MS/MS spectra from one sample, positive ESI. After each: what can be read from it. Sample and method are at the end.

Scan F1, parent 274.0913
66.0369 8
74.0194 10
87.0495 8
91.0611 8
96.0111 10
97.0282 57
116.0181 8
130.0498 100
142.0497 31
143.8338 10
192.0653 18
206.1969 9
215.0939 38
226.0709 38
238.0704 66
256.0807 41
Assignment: Tentative composition C11H16NO7+. Observed at 396 s.
Peaks: m/z 256.0807 C11H14NO6+ loss of H2O; m/z 238.0704 C11H12NO5+ loss of 2 H2O; m/z 226.0709 C10H12NO5+ loss of CH4O2; m/z 192.0653 C10H10NO3+ loss of CH6O4; m/z 142.0497 C6H8NO3+; m/z 130.0498 C5H8NO3+; m/z 97.0282 C5H5O2+

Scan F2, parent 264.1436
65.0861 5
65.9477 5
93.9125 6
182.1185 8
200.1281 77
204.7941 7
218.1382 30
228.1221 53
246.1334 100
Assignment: C11H22NO6+; most likely C11H21NO6 as [M+H]+. No structure assigned. Likely class: Carboxylic acids and derivatives. Observed at 390 s.
Peaks: m/z 246.1334 C11H20NO5+ loss of H2O; m/z 228.1221 C11H18NO4+ loss of 2 H2O; m/z 218.1382 C10H20NO4+ loss of CH2O2; m/z 200.1281 C10H18NO3+ loss of CH2O2 + H2O
Chance of each structure for C11H21NO6 [M+H]+: CC(C)CC(NCC(=O)C(O)C(O)CO)C(=O)O (0.19); CC(C)CC(NCC1(O)OCC(O)C1O)C(=O)O (in silico) (0.11); CCC(C)C(NCC(=O)C(O)C(O)CO)C(=O)O (0.04); something else (0.66)

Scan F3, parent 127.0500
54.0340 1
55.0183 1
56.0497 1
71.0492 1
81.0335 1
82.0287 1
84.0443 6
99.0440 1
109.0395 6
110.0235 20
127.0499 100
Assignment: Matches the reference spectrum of Thymine. Formula C5H6N2O2, ion [M+H]+, structure Cc1cnc(O)nc1O. Compound class: Organoheterocyclic compounds > Diazines. Observed at 393 s.
Peaks: m/z 127.0499 C5H7N2O2+ (precursor); m/z 110.0235 C5H4NO2+ loss of NH3; m/z 109.0395 C5H5N2O+ loss of H2O; m/z 84.0443 C4H6NO+ loss of HNCO; m/z 82.0287 C4H4NO+ loss of CH3NO; m/z 56.0497 C3H6N+ loss of C2HNO2; m/z 54.0340 C3H4N+ loss of C2H3NO2

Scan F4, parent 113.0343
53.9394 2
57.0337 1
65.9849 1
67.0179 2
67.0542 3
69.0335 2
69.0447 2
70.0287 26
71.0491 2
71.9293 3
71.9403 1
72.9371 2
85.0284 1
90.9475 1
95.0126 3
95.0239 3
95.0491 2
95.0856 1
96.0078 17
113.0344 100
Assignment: [M+H]+, C4H4N2O2, O=c1cc[nH]c(=O)[nH]1, Uracil [level 2]. Observed at 394 s.
Peaks: m/z 113.0344 C4H5N2O2+ (precursor); m/z 96.0078 C4H2NO2+ loss of NH3; m/z 95.0239 C4H3N2O+ loss of H2O; m/z 70.0287 C3H4NO+ loss of HNCO; m/z 69.0447 C3H5N2+ loss of CO2

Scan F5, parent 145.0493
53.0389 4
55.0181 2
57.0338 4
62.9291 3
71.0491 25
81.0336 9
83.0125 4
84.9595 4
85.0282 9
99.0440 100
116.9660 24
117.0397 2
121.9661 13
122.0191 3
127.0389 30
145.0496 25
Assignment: Ion formula C6H9O4+; adduct and structure open. Observed at 379 s.
Peaks: m/z 145.0496 C6H9O4+ (precursor); m/z 127.0389 C6H7O3+ loss of H2O; m/z 99.0440 C5H7O2+ loss of CH2O2; m/z 85.0282 C4H5O2+ loss of C2H4O2; m/z 81.0336 C5H5O+ loss of CH2O2 + H2O; m/z 71.0491 C4H7O+ loss of C2H2O3; m/z 57.0338 C3H5O+ loss of C3H4O3

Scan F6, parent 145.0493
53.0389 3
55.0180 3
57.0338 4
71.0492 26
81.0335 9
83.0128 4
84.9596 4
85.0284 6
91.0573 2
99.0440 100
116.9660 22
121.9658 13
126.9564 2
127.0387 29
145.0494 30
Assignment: Ion formula C6H9O4+; adduct and structure open. Observed at 392 s.
Peaks: m/z 145.0494 C6H9O4+ (precursor); m/z 127.0387 C6H7O3+ loss of H2O; m/z 99.0440 C5H7O2+ loss of CH2O2; m/z 85.0284 C4H5O2+ loss of C2H4O2; m/z 83.0128 C4H3O2+ loss of C2H6O2; m/z 81.0335 C5H5O+ loss of CH2O2 + H2O; m/z 71.0492 C4H7O+ loss of C2H2O3

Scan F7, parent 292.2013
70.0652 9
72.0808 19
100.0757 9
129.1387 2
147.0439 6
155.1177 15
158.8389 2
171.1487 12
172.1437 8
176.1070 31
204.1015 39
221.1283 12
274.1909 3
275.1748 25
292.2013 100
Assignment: C16H26N3O2+; most likely C16H25N3O2 as [M+H]+. No structure assigned. Observed at 360 s.
Peaks: m/z 292.2013 C16H26N3O2+ (precursor); m/z 275.1748 C16H23N2O2+ loss of NH3; m/z 274.1909 C16H24N3O+ loss of H2O; m/z 221.1283 C12H17N2O2+ loss of C4H9N; m/z 204.1015 C12H14NO2+ loss of C4H12N2; m/z 176.1070 C11H14NO+; m/z 172.1437 C8H18N3O+; m/z 171.1487 C9H19N2O+; m/z 155.1177 C8H15N2O+; m/z 147.0439 C9H7O2+; m/z 129.1387 C7H17N2+; m/z 100.0757 C5H10NO+; m/z 72.0808 C4H10N+; m/z 70.0652 C4H8N+
Chance of each structure for C16H25N3O2 [M+H]+: OC1=NCCCNCCCCNC(c2ccc(O)cc2)C1 (in silico) (0.19); something else (0.81)

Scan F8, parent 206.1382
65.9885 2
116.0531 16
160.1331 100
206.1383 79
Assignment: Ion formula C9H20NO4+; adduct and structure open. Likely class: Carboxylic acids and derivatives. Observed at 370 s.
Peaks: m/z 206.1383 C9H20NO4+ (precursor); m/z 160.1331 C8H18NO2+ loss of CH2O2

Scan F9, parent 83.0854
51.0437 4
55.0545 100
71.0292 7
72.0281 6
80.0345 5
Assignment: Ion formula C6H11+; adduct and structure open. Observed at 362 s.
Peaks: m/z 55.0545 C4H7+ loss of C2H4
Chance of each structure for C6H12O [M+H-H2O]+: 3-Hexen-1-ol, CCC=CCCO (0.20); 1-hexen-3-ol, C=CC(O)CCC (0.08); Cyclohexanol, OC1CCCCC1 (0.06); something else (0.66)

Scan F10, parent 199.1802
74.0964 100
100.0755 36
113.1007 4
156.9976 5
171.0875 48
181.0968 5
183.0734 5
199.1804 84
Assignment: C11H23N2O+; most likely C11H22N2O as [M+H]+. No structure assigned. Likely class: Organic carbonic acids and derivatives. Observed at 381 s.
Peaks: m/z 199.1804 C11H23N2O+ (precursor); m/z 100.0755 C5H10NO+ loss of C6H13N; m/z 74.0964 C4H12N+
Chance of each structure for C11H22N2O [M+H]+: 3-cyclohexyl-1,1-diethylurea, CCN(CC)C(=O)NC1CCCCC1 (0.20); 3-(cyclopentylmethyl)-1,1-diethylurea, CCN(CC)C(=O)NCC1CCCC1 (0.04); something else (0.76)

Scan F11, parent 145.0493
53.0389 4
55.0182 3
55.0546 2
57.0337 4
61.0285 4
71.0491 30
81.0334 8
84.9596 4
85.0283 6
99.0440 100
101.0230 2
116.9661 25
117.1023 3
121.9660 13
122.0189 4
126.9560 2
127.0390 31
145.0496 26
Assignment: Ion formula C6H9O4+; adduct and structure open. Observed at 366 s.
Peaks: m/z 145.0496 C6H9O4+ (precursor); m/z 127.0390 C6H7O3+ loss of H2O; m/z 99.0440 C5H7O2+ loss of CH2O2; m/z 85.0283 C4H5O2+ loss of C2H4O2; m/z 81.0334 C5H5O+ loss of CH2O2 + H2O; m/z 71.0491 C4H7O+ loss of C2H2O3; m/z 53.0389 C4H5+ loss of C2H4O4

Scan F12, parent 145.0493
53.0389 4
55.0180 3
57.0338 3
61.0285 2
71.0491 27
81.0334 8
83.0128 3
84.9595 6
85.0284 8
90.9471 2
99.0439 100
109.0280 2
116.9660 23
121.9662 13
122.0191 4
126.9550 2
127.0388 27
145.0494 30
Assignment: Ion formula C6H9O4+; adduct and structure open. Observed at 385 s.
Peaks: m/z 145.0494 C6H9O4+ (precursor); m/z 127.0388 C6H7O3+ loss of H2O; m/z 99.0439 C5H7O2+ loss of CH2O2; m/z 85.0284 C4H5O2+ loss of C2H4O2; m/z 81.0334 C5H5O+ loss of CH2O2 + H2O; m/z 71.0491 C4H7O+ loss of C2H2O3

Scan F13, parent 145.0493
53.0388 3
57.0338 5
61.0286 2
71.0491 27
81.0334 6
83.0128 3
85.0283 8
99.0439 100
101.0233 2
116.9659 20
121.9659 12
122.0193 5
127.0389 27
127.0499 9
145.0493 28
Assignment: Ion formula C6H9O4+; adduct and structure open. Observed at 373 s.
Peaks: m/z 145.0493 C6H9O4+ (precursor); m/z 127.0389 C6H7O3+ loss of H2O; m/z 99.0439 C5H7O2+ loss of CH2O2; m/z 85.0283 C4H5O2+ loss of C2H4O2; m/z 81.0334 C5H5O+ loss of CH2O2 + H2O; m/z 71.0491 C4H7O+ loss of C2H2O3; m/z 57.0338 C3H5O+ loss of C3H4O3

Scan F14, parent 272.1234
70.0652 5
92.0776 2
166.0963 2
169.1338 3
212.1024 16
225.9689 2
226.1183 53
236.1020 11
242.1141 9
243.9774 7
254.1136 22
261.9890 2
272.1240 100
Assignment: C11H18N3O5+; most likely C11H17N3O5 as [M+H]+. No structure assigned. Observed at 374 s.
Peaks: m/z 272.1240 C11H18N3O5+ (precursor); m/z 254.1136 C11H16N3O4+ loss of H2O; m/z 242.1141 C10H16N3O4+ loss of CH2O; m/z 236.1020 C11H14N3O3+ loss of 2 H2O; m/z 226.1183 C10H16N3O3+ loss of CH2O2; m/z 212.1024 C9H14N3O3+ loss of C2H4O2; m/z 169.1338 C9H17N2O+; m/z 70.0652 C4H8N+
Chance of each structure for C11H17N3O5 [M+H]+: CC1CC2C(O)N=C(N)NC23C(O)C(=O)OC1C3O (0.24); something else (0.76)

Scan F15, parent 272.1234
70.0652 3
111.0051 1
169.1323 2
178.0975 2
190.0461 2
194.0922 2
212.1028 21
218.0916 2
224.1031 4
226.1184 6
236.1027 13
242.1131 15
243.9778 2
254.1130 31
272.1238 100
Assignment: C11H18N3O5+; most likely C11H17N3O5 as [M+H]+. No structure assigned. Observed at 368 s.
Peaks: m/z 272.1238 C11H18N3O5+ (precursor); m/z 254.1130 C11H16N3O4+ loss of H2O; m/z 242.1131 C10H16N3O4+ loss of CH2O; m/z 236.1027 C11H14N3O3+ loss of 2 H2O; m/z 226.1184 C10H16N3O3+ loss of CH2O2; m/z 224.1031 C10H14N3O3+ loss of CH4O2; m/z 218.0916 C11H12N3O2+ loss of 3 H2O; m/z 212.1028 C9H14N3O3+ loss of C2H4O2; m/z 194.0922 C9H12N3O2+ loss of C2H6O3; m/z 190.0461 C5H8N3O5+ loss of C6H10; m/z 178.0975 C9H12N3O+ loss of C2H6O4; m/z 169.1323 C9H17N2O+; m/z 70.0652 C4H8N+
Chance of each structure for C11H17N3O5 [M+H]+: CC1CC2C(O)N=C(N)NC23C(O)C(=O)OC1C3O (0.25); something else (0.75)

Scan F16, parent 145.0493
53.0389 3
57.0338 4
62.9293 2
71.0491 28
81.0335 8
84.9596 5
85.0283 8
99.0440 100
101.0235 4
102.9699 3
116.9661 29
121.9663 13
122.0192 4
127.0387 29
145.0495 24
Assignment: Ion formula C6H9O4+; adduct and structure open. Observed at 360 s.
Peaks: m/z 145.0495 C6H9O4+ (precursor); m/z 127.0387 C6H7O3+ loss of H2O; m/z 99.0440 C5H7O2+ loss of CH2O2; m/z 85.0283 C4H5O2+ loss of C2H4O2; m/z 81.0335 C5H5O+ loss of CH2O2 + H2O; m/z 71.0491 C4H7O+ loss of C2H2O3; m/z 57.0338 C3H5O+ loss of C3H4O3

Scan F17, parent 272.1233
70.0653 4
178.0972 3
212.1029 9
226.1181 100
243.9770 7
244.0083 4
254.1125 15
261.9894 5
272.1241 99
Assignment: C11H18N3O5+; most likely C11H17N3O5 as [M+H]+. No structure assigned. Observed at 380 s.
Peaks: m/z 272.1241 C11H18N3O5+ (precursor); m/z 254.1125 C11H16N3O4+ loss of H2O; m/z 226.1181 C10H16N3O3+ loss of CH2O2; m/z 212.1029 C9H14N3O3+ loss of C2H4O2; m/z 70.0653 C4H8N+

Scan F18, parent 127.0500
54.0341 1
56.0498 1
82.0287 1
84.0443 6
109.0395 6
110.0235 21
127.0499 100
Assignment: Putatively Thymine (C5H6N2O2, [M+H]+): Cc1cnc(O)nc1O. Observed at 386 s.
Peaks: m/z 127.0499 C5H7N2O2+ (precursor); m/z 110.0235 C5H4NO2+ loss of NH3; m/z 109.0395 C5H5N2O+ loss of H2O; m/z 84.0443 C4H6NO+ loss of HNCO; m/z 82.0287 C4H4NO+ loss of CH3NO; m/z 56.0498 C3H6N+ loss of C2HNO2; m/z 54.0341 C3H4N+ loss of C2H3NO2

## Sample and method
Source: Homo sapiens
Extract: lyophilized
Material: stool
Treatment: vegan diet
Method: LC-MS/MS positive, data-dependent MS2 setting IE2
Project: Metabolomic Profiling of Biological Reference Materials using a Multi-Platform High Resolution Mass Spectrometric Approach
